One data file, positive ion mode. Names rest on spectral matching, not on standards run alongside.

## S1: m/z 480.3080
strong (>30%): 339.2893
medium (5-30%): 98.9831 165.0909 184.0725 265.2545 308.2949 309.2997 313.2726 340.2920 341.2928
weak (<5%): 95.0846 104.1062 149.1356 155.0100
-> Composition C23H47NO7P+; not identified further. Likely class: Glycerophospholipids. It comes off at 3.7 min.
Peak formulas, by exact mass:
- 339.2893 C21H39O3+ (C2H8NO4P lost)
- 313.2726 C19H37O3+ (C4H10NO4P lost)
- 308.2949 C20H38NO+ (C3H9O6P lost)
- 184.0725 C5H15NO4P+
- 165.0909 C10H13O2+
- 155.0100 C3H8O5P+
- 98.9831 H4O4P+

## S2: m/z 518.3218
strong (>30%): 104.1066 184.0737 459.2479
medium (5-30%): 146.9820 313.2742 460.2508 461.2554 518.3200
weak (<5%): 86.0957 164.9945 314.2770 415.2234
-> Level 3: C24H50NO7P | [M+Na]+ | LPC 16:0 or isomer. (lysophosphatidylcholine). It comes off at 3.7 min.
Peak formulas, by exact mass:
- 518.3200 precursor
- 459.2479 C21H41NaO7P+ (C3H9N lost)
- 313.2742 C19H37O3+
- 146.9820 C2H5NaO4P+
- 104.1066 C5H14NO+
- 86.0957 C5H12N+

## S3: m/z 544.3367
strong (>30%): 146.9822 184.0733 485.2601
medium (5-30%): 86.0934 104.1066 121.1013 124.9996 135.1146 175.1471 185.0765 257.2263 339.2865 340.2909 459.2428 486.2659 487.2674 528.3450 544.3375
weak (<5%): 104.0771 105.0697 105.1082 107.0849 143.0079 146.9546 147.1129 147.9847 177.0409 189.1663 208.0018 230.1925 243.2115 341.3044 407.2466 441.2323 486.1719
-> Composition C26H52NNaO7P+; not identified further. It comes off at 3.7 min.
Peak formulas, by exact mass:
- 544.3375 precursor
- 485.2601 C23H43NaO7P+ (C3H9N lost)
- 257.2263 C19H29+
- 175.1471 C13H19+
- 146.9822 C2H5NaO4P+
- 121.1013 C9H13+
- 105.0697 C8H9+
- 104.1066 C5H14NO+

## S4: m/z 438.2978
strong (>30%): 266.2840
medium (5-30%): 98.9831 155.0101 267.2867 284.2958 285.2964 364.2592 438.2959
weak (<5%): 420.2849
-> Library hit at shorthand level: LPE O-16:1 | C21H44NO6P | [M+H]+. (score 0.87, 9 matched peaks). It comes off at 3.7 min.
Peak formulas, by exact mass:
- 438.2959 precursor
- 420.2849 C21H43NO5P+ (H2O lost)
- 364.2592 C18H39NO4P+ (C3H6O2 lost)
- 284.2958 C18H38NO+ (C3H7O5P lost)
- 266.2840 C18H36N+ (C3H9O6P lost)
- 155.0101 C3H8O5P+
- 98.9831 H4O4P+

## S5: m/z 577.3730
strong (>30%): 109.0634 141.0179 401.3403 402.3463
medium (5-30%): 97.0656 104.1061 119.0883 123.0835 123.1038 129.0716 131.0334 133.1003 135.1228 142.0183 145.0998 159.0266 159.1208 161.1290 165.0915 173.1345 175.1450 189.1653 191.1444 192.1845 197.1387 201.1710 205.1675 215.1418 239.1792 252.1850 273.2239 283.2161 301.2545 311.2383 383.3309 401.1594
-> Composition C33H53O8+; not identified further. It comes off at 3.8 min.
Peak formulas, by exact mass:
- 401.3403 C27H45O2+ (C6H8O6 lost)
- 383.3309 C27H43O+ (C6H10O7 lost)
- 311.2383 C22H31O+
- 252.1850 C19H24+•
- 239.1792 C18H23+
- 215.1418 C15H19O+
- 165.0915 C10H13O2+
- 145.0998 C11H13+
- 141.0179 C6H5O4+
- 133.1003 C10H13+
- 131.0334 C5H7O4+
- 109.0634 C7H9O+
- 97.0656 C6H9O+

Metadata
Sample origin: Mus musculus
Acquired on: impact
Genotype: ApoE knockout
Material: feces
Study: ApoE-Knockout Mice Hypoxia Antibiotics
